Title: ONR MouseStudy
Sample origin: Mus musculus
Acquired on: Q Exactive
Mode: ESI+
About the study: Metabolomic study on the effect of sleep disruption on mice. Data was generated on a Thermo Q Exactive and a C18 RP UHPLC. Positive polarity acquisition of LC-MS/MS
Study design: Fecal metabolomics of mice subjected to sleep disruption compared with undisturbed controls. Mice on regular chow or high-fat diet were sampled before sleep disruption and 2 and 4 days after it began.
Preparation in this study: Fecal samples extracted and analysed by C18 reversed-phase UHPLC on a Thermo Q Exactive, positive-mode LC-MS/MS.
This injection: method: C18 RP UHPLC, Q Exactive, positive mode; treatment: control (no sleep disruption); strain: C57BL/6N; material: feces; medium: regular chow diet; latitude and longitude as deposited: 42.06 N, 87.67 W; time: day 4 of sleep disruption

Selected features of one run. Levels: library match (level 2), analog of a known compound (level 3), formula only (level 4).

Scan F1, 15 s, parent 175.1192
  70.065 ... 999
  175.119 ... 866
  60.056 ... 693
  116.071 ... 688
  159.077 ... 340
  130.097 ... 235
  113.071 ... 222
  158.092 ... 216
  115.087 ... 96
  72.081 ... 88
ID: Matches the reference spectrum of Arginine. Formula C6H14N4O2, ion [M+H]+, structure C(=N)(N)NCCCC(N)C(=O)O. Stereochemistry is not determined. Compound class: Organic acids and derivatives > Carboxylic acids and derivatives.
Fragment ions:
  175.119 = precursor
  158.092 = C6H12N3O2+ (NH3 lost)
  130.097 = C5H12N3O+ (CH3NO lost)
  116.071 = C5H10NO2+ (piece *CCCC(N)C(=O)O)
  115.087 = C5H11N2O+ (CH4N2O lost)
  113.071 = C5H9N2O+ (CH6N2O lost)
  72.081 = C4H10N+
  70.065 = C4H8N+

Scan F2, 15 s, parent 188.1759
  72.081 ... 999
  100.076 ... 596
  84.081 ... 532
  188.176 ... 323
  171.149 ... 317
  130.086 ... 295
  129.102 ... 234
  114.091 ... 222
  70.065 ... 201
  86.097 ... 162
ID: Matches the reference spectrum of N1-Acetylspermidine. Formula C9H21N3O, ion [M+H]+, structure N(CCCCN)CCCNC(C)=O.
Fragment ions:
  188.176 = precursor
  171.149 = C9H19N2O+ (NH3 lost)
  129.102 = C6H13N2O+ (piece *CNCCCNC(C)=O)
  114.091 = C6H12NO+ (C3H10N2 lost)
  100.076 = C5H10NO+ (piece *CCCNC(C)=O)
  86.097 = C5H12N+
  84.081 = C5H10N+
  72.081 = C4H10N+ (piece *CCCCN)
  70.065 = C4H8N+

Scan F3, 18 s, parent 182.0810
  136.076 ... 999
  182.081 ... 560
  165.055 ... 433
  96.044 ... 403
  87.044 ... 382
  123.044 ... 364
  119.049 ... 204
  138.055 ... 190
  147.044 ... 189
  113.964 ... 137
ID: Formula C9H11NO3, ion [M+H]+. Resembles Tyrosine (NC(Cc1ccc(O)cc1)C(=O)O) but not peak for peak; possibly an isomer.
Fragment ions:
  182.081 = precursor
  165.055 = C9H9O3+ (NH3 lost)
  147.044 = C9H7O2+ (H2O + NH3 lost)
  136.076 = C8H10NO+ (CH2O2 lost)
  123.044 = C7H7O2+ (C2H5NO lost)
  119.049 = C8H7O+ (CH5NO2 lost)

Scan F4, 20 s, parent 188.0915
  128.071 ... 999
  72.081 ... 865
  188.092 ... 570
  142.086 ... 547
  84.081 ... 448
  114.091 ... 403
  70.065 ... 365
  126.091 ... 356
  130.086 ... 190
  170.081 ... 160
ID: C8H14NO4+; most likely C8H13NO4 as [M+H]+. No structure assigned.
Fragment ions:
  188.092 = precursor
  170.081 = C8H12NO3+ (H2O lost)
  142.086 = C7H12NO2+ (CH2O2 lost)
  130.086 = C6H12NO2+ (C2H2O2 lost)
  128.071 = C6H10NO2+ (C2H4O2 lost)
  126.091 = C7H12NO+ (CH2O3 lost)
  114.091 = C6H12NO+ (C2H2O3 lost)
  84.081 = C5H10N+
  72.081 = C4H10N+
  70.065 = C4H8N+

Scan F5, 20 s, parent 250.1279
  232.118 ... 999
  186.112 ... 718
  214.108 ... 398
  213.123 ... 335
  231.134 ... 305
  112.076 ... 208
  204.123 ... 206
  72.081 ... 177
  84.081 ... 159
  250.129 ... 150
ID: C10H20NO6+; most likely C10H19NO6 as [M+H]+. No structure assigned.
Fragment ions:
  250.129 = precursor
  232.118 = C10H18NO5+ (H2O lost)
  214.108 = C10H16NO4+ (2 H2O lost)
  204.123 = C9H18NO4+ (CH2O2 lost)
  186.112 = C9H16NO3+ (CH2O2 + H2O lost)
  112.076 = C6H10NO+
  84.081 = C5H10N+
  72.081 = C4H10N+

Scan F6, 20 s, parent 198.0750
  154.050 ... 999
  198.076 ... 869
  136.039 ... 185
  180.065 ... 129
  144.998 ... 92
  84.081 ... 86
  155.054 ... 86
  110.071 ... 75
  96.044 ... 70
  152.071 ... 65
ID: The ion is C9H12NO4+.
Fragment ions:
  198.076 = precursor
  180.065 = C9H10NO3+ (H2O lost)
  154.050 = C7H8NO3+ (C2H4O lost)
  152.071 = C8H10NO2+ (CH2O2 lost)
  136.039 = C7H6NO2+ (C2H6O2 lost)
  96.044 = C5H6NO+
  84.081 = C5H10N+

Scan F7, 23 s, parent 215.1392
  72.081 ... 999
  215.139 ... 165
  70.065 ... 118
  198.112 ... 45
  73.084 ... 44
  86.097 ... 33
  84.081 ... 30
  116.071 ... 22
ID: The ion is C10H19N2O3+. Likely class: Carboxylic acids and derivatives.
Fragment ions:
  215.139 = precursor
  198.112 = C10H16NO3+ (NH3 lost)
  72.081 = C4H10N+
  70.065 = C4H8N+

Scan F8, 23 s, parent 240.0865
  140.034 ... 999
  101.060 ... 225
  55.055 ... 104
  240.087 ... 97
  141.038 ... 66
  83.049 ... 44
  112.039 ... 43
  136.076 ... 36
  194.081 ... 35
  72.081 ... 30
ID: C11H14NO5+; most likely C11H13NO5 as [M+H]+. No structure assigned.
Fragment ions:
  240.087 = precursor
  140.034 = C6H6NO3+
  112.039 = C5H6NO2+
  101.060 = C5H9O2+
  83.049 = C5H7O+
  55.055 = C4H7+

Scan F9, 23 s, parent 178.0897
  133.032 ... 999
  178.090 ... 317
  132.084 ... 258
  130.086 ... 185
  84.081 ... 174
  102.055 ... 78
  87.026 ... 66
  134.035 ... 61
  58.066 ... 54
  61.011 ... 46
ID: C7H16NO2S+; most likely C7H15NO2S as [M+H]+. No structure assigned. Likely class: Carboxylic acids and derivatives.
Chance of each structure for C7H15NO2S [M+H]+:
  2-(dimethylamino)-4-methylsulfanylbutanoic acid, CSCCC(C(=O)O)N(C)C, p=0.35
  2-(ethylamino)-4-methylsulfanylbutanoic acid, CCNC(CCSC)C(=O)O, p=0.06
  not listed, p=0.59
Fragment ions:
  178.090 = precursor
  133.032 = C5H9O2S+ (C2H7N lost)
  132.084 = C6H14NS+ (CH2O2 lost)
  130.086 = C6H12NO2+ (CH4S lost)
  102.055 = C4H8NO2+ (C3H8S lost)
  87.026 = C4H7S+ (C3H9NO2 lost)
  84.081 = C5H10N+ (C2H6O2S lost)
  61.011 = C2H5S+
  58.066 = C3H8N+

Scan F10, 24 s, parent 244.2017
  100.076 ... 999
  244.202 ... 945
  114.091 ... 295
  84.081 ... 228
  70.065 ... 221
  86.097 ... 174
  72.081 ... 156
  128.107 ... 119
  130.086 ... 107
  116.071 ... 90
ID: C12H26N3O2+; most likely C12H25N3O2 as [M+H]+. No structure assigned.
Chance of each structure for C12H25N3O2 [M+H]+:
  CCC(=O)NCCCCNCCCNC(C)=O (in silico), p=0.17
  not listed, p=0.83
Fragment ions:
  244.202 = precursor
  130.086 = C6H12NO2+
  128.107 = C7H14NO+
  116.071 = C5H10NO2+
  114.091 = C6H12NO+
  100.076 = C5H10NO+
  86.097 = C5H12N+
  84.081 = C5H10N+
  72.081 = C4H10N+
  70.065 = C4H8N+

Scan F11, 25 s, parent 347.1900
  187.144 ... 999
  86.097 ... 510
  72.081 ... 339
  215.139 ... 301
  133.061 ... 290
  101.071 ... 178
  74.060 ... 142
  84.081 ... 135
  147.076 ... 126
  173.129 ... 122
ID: C14H27N4O6+; most likely C14H26N4O6 as [M+H]+. No structure assigned.
Fragment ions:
  215.139 = C10H19N2O3+
  187.144 = C9H19N2O2+
  173.129 = C8H17N2O2+
  147.076 = C5H11N2O3+
  133.061 = C4H9N2O3+
  101.071 = C4H9N2O+
  86.097 = C5H12N+
  84.081 = C5H10N+
  74.060 = C3H8NO+
  72.081 = C4H10N+

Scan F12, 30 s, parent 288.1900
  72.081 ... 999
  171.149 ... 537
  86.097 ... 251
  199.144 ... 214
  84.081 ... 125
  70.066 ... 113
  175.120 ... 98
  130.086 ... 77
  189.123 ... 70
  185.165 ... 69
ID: C13H26N3O4+; most likely C13H25N3O4 as [M+H]+. No structure assigned.
Chance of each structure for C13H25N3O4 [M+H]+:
  Val-Val-Ala, CC(NC(=O)C(NC(=O)C(N)C(C)C)C(C)C)C(=O)O, p=0.27
  Val-Ala-Val, CC(NC(=O)C(N)C(C)C)C(=O)NC(C(=O)O)C(C)C, p=0.07
  not listed, p=0.66
Fragment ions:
  199.144 = C10H19N2O2+ (C3H7NO2 lost)
  189.123 = C8H17N2O3+ (C5H9NO lost)
  185.165 = C10H21N2O+
  171.149 = C9H19N2O+
  130.086 = C6H12NO2+
  86.097 = C5H12N+
  84.081 = C5H10N+
  72.081 = C4H10N+
  70.066 = C4H8N+

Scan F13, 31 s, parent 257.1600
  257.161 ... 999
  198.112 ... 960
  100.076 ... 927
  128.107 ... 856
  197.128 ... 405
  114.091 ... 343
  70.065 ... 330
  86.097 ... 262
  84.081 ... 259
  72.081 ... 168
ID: C11H21N4O3+; most likely C11H20N4O3 as [M+H]+. No structure assigned. Likely class: Carboxylic acids and derivatives.
Chance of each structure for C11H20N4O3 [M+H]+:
  N=C(N)NCCCCC(=O)N1CCCC1C(=O)O (in silico), p=0.15
  not listed, p=0.85
Fragment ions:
  257.161 = precursor
  198.112 = C10H16NO3+ (CH5N3 lost)
  197.128 = C10H17N2O2+ (CH4N2O lost)
  128.107 = C7H14NO+
  114.091 = C6H12NO+
  100.076 = C5H10NO+
  86.097 = C5H12N+
  84.081 = C5H10N+
  72.081 = C4H10N+
  70.065 = C4H8N+

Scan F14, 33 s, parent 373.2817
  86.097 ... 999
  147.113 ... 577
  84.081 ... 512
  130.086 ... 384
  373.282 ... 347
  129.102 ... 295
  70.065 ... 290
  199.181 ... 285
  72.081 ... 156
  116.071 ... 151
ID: isoleucylisoleucyllysine, C18H36N4O4, [M+H]+, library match (level 2). SMILES C(C)(CC)C(N)C(=O)NC(C(=O)NC(CCCCN)C(=O)O)C(C)CC Isomers are not excluded.
Fragment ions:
  373.282 = precursor
  199.181 = C11H23N2O+
  147.113 = C6H15N2O2+
  130.086 = C6H12NO2+
  129.102 = C6H13N2O+
  116.071 = C5H10NO2+
  86.097 = C5H12N+
  84.081 = C5H10N+
  72.081 = C4H10N+
  70.065 = C4H8N+

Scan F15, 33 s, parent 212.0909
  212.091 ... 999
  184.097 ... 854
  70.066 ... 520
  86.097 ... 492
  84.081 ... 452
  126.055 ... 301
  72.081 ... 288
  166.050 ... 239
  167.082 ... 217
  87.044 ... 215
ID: The ion is C10H14NO4+.
Fragment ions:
  212.091 = precursor
  184.097 = C9H14NO3+ (CO lost)
  166.050 = C8H8NO3+ (C2H6O lost)
  126.055 = C6H8NO2+ (C4H6O2 lost)
  87.044 = C4H7O2+
  84.081 = C5H10N+
  72.081 = C4H10N+
  70.066 = C4H8N+

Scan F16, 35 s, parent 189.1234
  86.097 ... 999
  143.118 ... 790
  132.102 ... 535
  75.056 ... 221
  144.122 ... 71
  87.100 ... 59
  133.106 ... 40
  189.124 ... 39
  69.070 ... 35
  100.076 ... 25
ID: C8H17N2O3+; most likely C8H16N2O3 as [M+H]+. No structure assigned.
Chance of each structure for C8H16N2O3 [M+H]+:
  Gly-Ile, CCC(C)C(NC(=O)CN)C(=O)O, p=0.15
  Gly-Leu, CC(C)CC(NC(=O)CN)C(=O)O, p=0.12
  not listed, p=0.73
Fragment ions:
  189.124 = precursor
  143.118 = C7H15N2O+ (CH2O2 lost)
  132.102 = C6H14NO2+ (C2H3NO lost)
  86.097 = C5H12N+
  75.056 = C2H7N2O+

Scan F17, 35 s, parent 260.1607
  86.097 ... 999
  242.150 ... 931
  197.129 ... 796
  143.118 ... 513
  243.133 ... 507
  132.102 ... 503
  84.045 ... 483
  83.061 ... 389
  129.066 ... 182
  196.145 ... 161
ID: C11H22N3O4+; most likely C11H21N3O4 as [M+H]+. No structure assigned.
Chance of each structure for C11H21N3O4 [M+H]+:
  Gln-Ile, CCC(C)C(NC(=O)C(N)CCC(N)=O)C(=O)O, p=0.10
  Gln-Leu, CC(C)CC(NC(=O)C(N)CCC(N)=O)C(=O)O, p=0.06
  not listed, p=0.84
Fragment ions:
  243.133 = C11H19N2O4+ (NH3 lost)
  242.150 = C11H20N3O3+ (H2O lost)
  197.129 = C10H17N2O2+ (CH5NO2 lost)
  196.145 = C10H18N3O+ (CH2O2 + H2O lost)
  143.118 = C7H15N2O+
  132.102 = C6H14NO2+
  129.066 = C5H9N2O2+
  86.097 = C5H12N+
  84.045 = C4H6NO+
  83.061 = C4H7N2+

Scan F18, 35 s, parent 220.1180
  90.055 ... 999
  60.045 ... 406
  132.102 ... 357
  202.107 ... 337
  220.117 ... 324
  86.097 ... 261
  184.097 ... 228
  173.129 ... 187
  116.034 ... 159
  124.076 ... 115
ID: [M+H]+ of C9H17NO5. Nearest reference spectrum pantothenic acid, CC(C)(CO)C(O)C(=O)NCCC(=O)O; the fit is partial, so an isomer is as likely.
Fragment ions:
  220.117 = precursor
  202.107 = C9H16NO4+ (H2O lost)
  184.097 = C9H14NO3+ (2 H2O lost)
  124.076 = C7H10NO+ (C2H8O4 lost)
  116.034 = C4H6NO3+
  90.055 = C3H8NO2+
  86.097 = C5H12N+

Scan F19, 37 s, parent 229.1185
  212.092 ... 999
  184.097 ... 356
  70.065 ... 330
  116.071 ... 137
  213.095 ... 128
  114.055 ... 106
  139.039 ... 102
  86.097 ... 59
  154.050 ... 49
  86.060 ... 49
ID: C10H17N2O4+; most likely C10H16N2O4 as [M+H]+. No structure assigned. Likely class: Carboxylic acids and derivatives.
Chance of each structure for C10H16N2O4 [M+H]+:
  NC(=O)CCCC(=O)N1CCCC1C(=O)O (in silico), p=0.22
  CC(CC(N)=O)C(=O)N1CCCC1C(=O)O, p=0.04
  not listed, p=0.74
Fragment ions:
  212.092 = C10H14NO4+ (NH3 lost)
  184.097 = C9H14NO3+ (CH3NO lost)
  154.050 = C7H8NO3+ (C3H9NO lost)
  139.039 = C7H7O3+ (C3H10N2O lost)
  116.071 = C5H10NO2+
  114.055 = C5H8NO2+
  86.097 = C5H12N+
  86.060 = C4H8NO+
  70.065 = C4H8N+

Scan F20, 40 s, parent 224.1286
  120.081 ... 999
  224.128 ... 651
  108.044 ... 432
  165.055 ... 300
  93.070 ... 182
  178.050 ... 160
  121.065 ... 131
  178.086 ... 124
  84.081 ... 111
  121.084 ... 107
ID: The ion is C12H18NO3+.
Fragment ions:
  224.128 = precursor
  178.086 = C10H12NO2+ (C2H6O lost)
  165.055 = C9H9O3+ (C3H9N lost)
  121.065 = C8H9O+
  120.081 = C8H10N+
  108.044 = C6H6NO+
  93.070 = C7H9+
  84.081 = C5H10N+

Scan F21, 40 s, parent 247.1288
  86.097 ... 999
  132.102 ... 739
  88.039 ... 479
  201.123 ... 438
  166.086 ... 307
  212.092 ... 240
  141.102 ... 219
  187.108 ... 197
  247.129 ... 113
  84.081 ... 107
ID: Level 2: aspartylleucine | C10H18N2O5 | [M+H]+ | CC(C)CC(NC(=O)C(N)CC(=O)O)C(=O)O Regioisomers cannot be ruled out by MS2.
Fragment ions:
  247.129 = precursor
  212.092 = C10H14NO4+ (H2O + NH3 lost)
  201.123 = C9H17N2O3+ (CH2O2 lost)
  187.108 = C8H15N2O3+ (C2H4O2 lost)
  166.086 = C9H12NO2+ (CH7NO3 lost)
  141.102 = C7H13N2O+
  132.102 = C6H14NO2+
  88.039 = C3H6NO2+
  86.097 = C5H12N+
  84.081 = C5H10N+

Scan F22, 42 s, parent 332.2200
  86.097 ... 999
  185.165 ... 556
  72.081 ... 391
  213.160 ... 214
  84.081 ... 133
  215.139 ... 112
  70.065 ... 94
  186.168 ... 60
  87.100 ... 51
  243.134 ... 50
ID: C15H30N3O5+; most likely C15H29N3O5 as [M+H]+. No structure assigned.
Chance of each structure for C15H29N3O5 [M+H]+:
  Leu-Val-Thr, CC(C)CC(N)C(=O)NC(C(=O)NC(C(=O)O)C(C)O)C(C)C, p=0.09
  Ile-Val-Thr, CCC(C)C(N)C(=O)NC(C(=O)NC(C(=O)O)C(C)O)C(C)C, p=0.03
  not listed, p=0.88
Fragment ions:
  243.134 = C11H19N2O4+ (C4H11NO lost)
  215.139 = C10H19N2O3+
  213.160 = C11H21N2O2+
  185.165 = C10H21N2O+
  86.097 = C5H12N+
  84.081 = C5H10N+
  72.081 = C4H10N+
  70.065 = C4H8N+

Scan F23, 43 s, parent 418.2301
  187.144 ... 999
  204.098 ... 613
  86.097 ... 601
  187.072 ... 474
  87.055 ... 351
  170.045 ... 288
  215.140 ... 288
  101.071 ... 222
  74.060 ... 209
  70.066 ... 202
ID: C17H32N5O7+; most likely C17H31N5O7 as [M+H]+. No structure assigned. Likely class: Polypeptides.
Chance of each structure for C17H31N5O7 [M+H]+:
  CC(C)CC(NC(=O)C(N)C(C)O)C(=O)NC(CC(N)=O)C(=O)NC(C)C(=O)O (in silico), p=0.10
  CCC(C)C(NC(=O)C(N)C(C)O)C(=O)NC(CC(N)=O)C(=O)NC(C)C(=O)O (in silico), p=0.04
  not listed, p=0.86
Fragment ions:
  215.140 = C10H19N2O3+
  204.098 = C7H14N3O4+
  187.144 = C9H19N2O2+
  187.072 = C7H11N2O4+
  101.071 = C4H9N2O+
  87.055 = C3H7N2O+
  86.097 = C5H12N+
  74.060 = C3H8NO+
  70.066 = C4H8N+

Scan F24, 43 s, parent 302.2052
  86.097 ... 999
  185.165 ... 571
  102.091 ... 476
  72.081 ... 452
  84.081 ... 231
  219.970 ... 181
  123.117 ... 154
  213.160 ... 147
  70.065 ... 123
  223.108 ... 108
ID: C14H28N3O4+; most likely C14H27N3O4 as [M+H]+. No structure assigned. Likely class: Polypeptides.
Chance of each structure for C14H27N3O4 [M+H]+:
  Ile-Val-Ala, CCC(C)C(N)C(=O)NC(C(=O)NC(C)C(=O)O)C(C)C, p=0.06
  Val-Ile-Ala, CCC(C)C(NC(=O)C(N)C(C)C)C(=O)NC(C)C(=O)O, p=0.04
  not listed, p=0.90
Fragment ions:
  213.160 = C11H21N2O2+ (C3H7NO2 lost)
  185.165 = C10H21N2O+
  123.117 = C9H15+
  102.091 = C5H12NO+
  86.097 = C5H12N+
  84.081 = C5H10N+
  72.081 = C4H10N+
  70.065 = C4H8N+

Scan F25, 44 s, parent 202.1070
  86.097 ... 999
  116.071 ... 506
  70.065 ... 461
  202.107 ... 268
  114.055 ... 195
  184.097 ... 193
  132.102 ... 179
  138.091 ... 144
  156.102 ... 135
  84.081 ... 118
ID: The ion is C9H16NO4+. Likely class: Carboxylic acids and derivatives.
Fragment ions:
  202.107 = precursor
  184.097 = C9H14NO3+ (H2O lost)
  156.102 = C8H14NO2+ (CH2O2 lost)
  138.091 = C8H12NO+ (CH2O2 + H2O lost)
  132.102 = C6H14NO2+ (C3H2O2 lost)
  116.071 = C5H10NO2+ (C4H6O2 lost)
  114.055 = C5H8NO2+ (C4H8O2 lost)
  86.097 = C5H12N+
  84.081 = C5H10N+
  70.065 = C4H8N+

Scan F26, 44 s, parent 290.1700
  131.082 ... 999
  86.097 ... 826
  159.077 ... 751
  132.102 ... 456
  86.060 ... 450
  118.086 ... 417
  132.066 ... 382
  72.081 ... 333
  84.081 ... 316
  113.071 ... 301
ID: C12H24N3O5+; most likely C12H23N3O5 as [M+H]+. No structure assigned.
Chance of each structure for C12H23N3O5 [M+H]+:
  Gly-Thr-Leu, CC(C)CC(NC(=O)C(NC(=O)CN)C(C)O)C(=O)O, p=0.14
  Gly-Thr-Ile, CCC(C)C(NC(=O)C(NC(=O)CN)C(C)O)C(=O)O, p=0.03
  not listed, p=0.83
Fragment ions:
  159.077 = C6H11N2O3+
  132.102 = C6H14NO2+
  132.066 = C5H10NO3+
  131.082 = C5H11N2O2+
  118.086 = C5H12NO2+
  113.071 = C5H9N2O+
  86.097 = C5H12N+
  86.060 = C4H8NO+
  84.081 = C5H10N+
  72.081 = C4H10N+

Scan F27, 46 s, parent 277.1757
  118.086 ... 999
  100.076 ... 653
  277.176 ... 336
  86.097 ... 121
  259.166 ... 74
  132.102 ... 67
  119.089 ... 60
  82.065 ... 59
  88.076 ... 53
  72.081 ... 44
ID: C12H25N2O5+; most likely C12H24N2O5 as [M+H]+. No structure assigned. Likely class: Carboxylic acids and derivatives.
Fragment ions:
  277.176 = precursor
  259.166 = C12H23N2O4+ (H2O lost)
  132.102 = C6H14NO2+
  118.086 = C5H12NO2+
  100.076 = C5H10NO+
  88.076 = C4H10NO+
  86.097 = C5H12N+
  82.065 = C5H8N+
  72.081 = C4H10N+

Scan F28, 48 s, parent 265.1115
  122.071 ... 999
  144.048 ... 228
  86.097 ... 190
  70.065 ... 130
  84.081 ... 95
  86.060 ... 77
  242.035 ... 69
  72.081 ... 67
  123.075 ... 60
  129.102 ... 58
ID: The ion is C12H17N4OS+.
Fragment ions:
  144.048 = C6H10NOS+
  129.102 = C6H13N2O+
  122.071 = C6H8N3+
  86.097 = C5H12N+
  86.060 = C4H8NO+
  84.081 = C5H10N+
  72.081 = C4H10N+
  70.065 = C4H8N+

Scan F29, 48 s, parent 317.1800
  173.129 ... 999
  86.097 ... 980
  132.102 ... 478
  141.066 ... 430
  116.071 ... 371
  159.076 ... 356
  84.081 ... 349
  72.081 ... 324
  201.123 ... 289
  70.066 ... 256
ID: C13H25N4O5+; most likely C13H24N4O5 as [M+H]+. No structure assigned.
Chance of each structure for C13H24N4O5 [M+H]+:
  Gln-Gly-Leu, CC(C)CC(NC(=O)CNC(=O)C(N)CCC(N)=O)C(=O)O, p=0.05
  Gln-Gly-Ile, CCC(C)C(NC(=O)CNC(=O)C(N)CCC(N)=O)C(=O)O, p=0.05
  not listed, p=0.90
Fragment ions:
  201.123 = C9H17N2O3+
  173.129 = C8H17N2O2+
  159.076 = C6H11N2O3+
  141.066 = C6H9N2O2+
  132.102 = C6H14NO2+
  116.071 = C5H10NO2+
  86.097 = C5H12N+
  84.081 = C5H10N+
  72.081 = C4H10N+
  70.066 = C4H8N+

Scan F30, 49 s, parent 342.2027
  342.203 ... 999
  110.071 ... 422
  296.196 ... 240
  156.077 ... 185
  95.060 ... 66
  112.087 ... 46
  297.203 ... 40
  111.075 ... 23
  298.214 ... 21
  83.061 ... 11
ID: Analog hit: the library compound | CCCCCCCCC(=O)NC(Cc1c[nH]cn1)C(=O)O | [M+H]+ | delta +46.0055 | +CH2O2. (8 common, 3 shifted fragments) Formula C16H27N3O5, [M+H]+. The scaffold is a hypothesis.
Fragment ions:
  342.203 = precursor
  298.214 = C15H28N3O3+ (CO2 lost)
  296.196 = C15H26N3O3+ (CH2O2 lost)
  156.077 = C6H10N3O2+
  112.087 = C5H10N3+
  110.071 = C5H8N3+
  95.060 = C5H7N2+
  83.061 = C4H7N2+

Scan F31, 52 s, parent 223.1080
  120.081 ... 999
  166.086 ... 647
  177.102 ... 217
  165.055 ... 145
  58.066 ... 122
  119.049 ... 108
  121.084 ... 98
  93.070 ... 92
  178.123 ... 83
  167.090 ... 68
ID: [M+H]+, C11H14N2O3, NCC(=O)NC(Cc1ccccc1)C(=O)O, Glycyl-L-phenylalanine [level 2]. Compound class: Organic acids and derivatives > Carboxylic acids and derivatives.
Fragment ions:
  177.102 = C10H13N2O+ (CH2O2 lost)
  166.086 = C9H12NO2+ (piece *NC(Cc1ccccc1)C(=O)O)
  165.055 = C9H9O3+ (C2H6N2 lost)
  120.081 = C8H10N+ phenylalanine immonium
  119.049 = C8H7O+
  93.070 = C7H9+ (piece *Cc1ccccc1)
  58.066 = C3H8N+

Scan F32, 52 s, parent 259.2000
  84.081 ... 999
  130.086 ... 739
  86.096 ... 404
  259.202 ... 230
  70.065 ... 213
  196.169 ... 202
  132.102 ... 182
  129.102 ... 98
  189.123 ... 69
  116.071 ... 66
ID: C13H27N2O3+; most likely C13H26N2O3 as [M+H]+. No structure assigned. Likely class: Carboxylic acids and derivatives.
Fragment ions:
  259.202 = precursor
  196.169 = C12H22NO+ (CH5NO2 lost)
  189.123 = C8H17N2O3+ (C5H10 lost)
  132.102 = C6H14NO2+
  130.086 = C6H12NO2+
  129.102 = C6H13N2O+
  116.071 = C5H10NO2+
  86.096 = C5H12N+
  84.081 = C5H10N+
  70.065 = C4H8N+

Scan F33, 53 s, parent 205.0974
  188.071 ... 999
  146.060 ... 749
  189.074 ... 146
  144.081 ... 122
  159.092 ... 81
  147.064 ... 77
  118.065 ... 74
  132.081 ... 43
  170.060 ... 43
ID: C11H12N2O2, seen as [M+H]+. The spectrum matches Tryptophan, c1cccc2[nH]cc(CC(N)C(=O)O)c12 (MSI level 2). The isomer O=C(O)CNCc1c[nH]c2ccccc12 fits about as well.
Fragment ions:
  188.071 = C11H10NO2+ (NH3 lost)
  170.060 = C11H8NO+ (H2O + NH3 lost)
  159.092 = C10H11N2+ (CH2O2 lost)
  146.060 = C9H8NO+ (C2H5NO lost)
  144.081 = C10H10N+ (CH3NO2 lost)
  132.081 = C9H10N+ (C2H3NO2 lost)
  118.065 = C8H8N+ (C3H5NO2 lost)

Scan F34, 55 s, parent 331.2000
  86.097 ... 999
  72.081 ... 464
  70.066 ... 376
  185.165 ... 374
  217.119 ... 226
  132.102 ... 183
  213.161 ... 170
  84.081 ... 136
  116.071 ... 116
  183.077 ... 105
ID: C14H27N4O5+; most likely C14H26N4O5 as [M+H]+. No structure assigned.
Chance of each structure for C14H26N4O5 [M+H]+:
  Gln-Ala-Ile, CCC(C)C(NC(=O)C(C)NC(=O)C(N)CCC(N)=O)C(=O)O, p=0.06
  Gln-Ala-Leu, CC(C)CC(NC(=O)C(C)NC(=O)C(N)CCC(N)=O)C(=O)O, p=0.05
  not listed, p=0.89
Fragment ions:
  217.119 = C9H17N2O4+
  213.161 = C11H21N2O2+
  185.165 = C10H21N2O+
  183.077 = C8H11N2O3+
  132.102 = C6H14NO2+
  116.071 = C5H10NO2+
  86.097 = C5H12N+
  84.081 = C5H10N+
  72.081 = C4H10N+
  70.066 = C4H8N+

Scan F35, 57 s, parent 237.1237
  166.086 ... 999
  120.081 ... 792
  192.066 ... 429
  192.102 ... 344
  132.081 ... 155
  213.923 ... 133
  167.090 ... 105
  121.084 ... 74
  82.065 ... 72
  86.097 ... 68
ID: The ion is C12H17N2O3+. Likely class: Carboxylic acids and derivatives.
Chance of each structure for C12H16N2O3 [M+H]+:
  Ala-phe, CC(N)C(=O)NC(Cc1ccccc1)C(=O)O, p=0.29
  2-(ethylcarbamoylamino)-3-phenylpropanoic acid, CCNC(=O)NC(Cc1ccccc1)C(=O)O, p=0.08
  beta-Ala-Phe, NCCC(=O)NC(Cc1ccccc1)C(=O)O, p=0.03
  not listed, p=0.60
Fragment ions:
  192.102 = C11H14NO2+ (CH3NO lost)
  192.066 = C10H10NO3+ (C2H7N lost)
  166.086 = C9H12NO2+ (C3H5NO lost)
  132.081 = C9H10N+
  120.081 = C8H10N+
  86.097 = C5H12N+
  82.065 = C5H8N+

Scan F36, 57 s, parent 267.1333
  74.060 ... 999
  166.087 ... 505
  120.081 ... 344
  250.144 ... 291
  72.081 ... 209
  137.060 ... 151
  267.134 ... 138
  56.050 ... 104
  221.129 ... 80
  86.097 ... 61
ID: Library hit: H-Thr-Phe-OH; C13H18N2O4; [M+H]+; CC(O)C(N)C(=O)NC(Cc1ccccc1)C(=O)O.
Fragment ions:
  267.134 = precursor
  221.129 = C12H17N2O2+ (CH2O2 lost)
  166.087 = C9H12NO2+ (piece *NC(Cc1ccccc1)C(=O)O)
  137.060 = C8H9O2+
  120.081 = C8H10N+ phenylalanine immonium
  86.097 = C5H12N+
  74.060 = C3H8NO+
  72.081 = C4H10N+
  56.050 = C3H6N+

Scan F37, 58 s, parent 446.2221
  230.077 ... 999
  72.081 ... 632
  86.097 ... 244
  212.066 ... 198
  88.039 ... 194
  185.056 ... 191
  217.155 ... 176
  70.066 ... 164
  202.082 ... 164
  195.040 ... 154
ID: C18H32N5O8+; most likely C18H31N5O8 as [M+H]+. No structure assigned. Likely class: Polypeptides.
Chance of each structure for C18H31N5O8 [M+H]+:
  CC(C)C(NC(=O)C(NC(=O)C(CC(N)=O)NC(=O)C(N)CC(=O)O)C(C)C)C(=O)O (in silico), p=0.18
  not listed, p=0.82
Fragment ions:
  230.077 = C8H12N3O5+
  217.155 = C10H21N2O3+
  212.066 = C8H10N3O4+
  202.082 = C7H12N3O4+
  195.040 = C8H7N2O4+
  185.056 = C7H9N2O4+
  88.039 = C3H6NO2+
  86.097 = C5H12N+
  72.081 = C4H10N+
  70.066 = C4H8N+

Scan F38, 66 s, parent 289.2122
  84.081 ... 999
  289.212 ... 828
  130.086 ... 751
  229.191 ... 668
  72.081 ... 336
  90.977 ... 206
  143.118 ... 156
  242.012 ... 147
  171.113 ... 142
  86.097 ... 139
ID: C14H29N2O4+; most likely C14H28N2O4 as [M+H]+. No structure assigned. Likely class: Carboxylic acids and derivatives.
Fragment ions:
  289.212 = precursor
  229.191 = C12H25N2O2+ (C2H4O2 lost)
  171.113 = C8H15N2O2+
  143.118 = C7H15N2O+
  130.086 = C6H12NO2+
  86.097 = C5H12N+
  84.081 = C5H10N+
  72.081 = C4H10N+
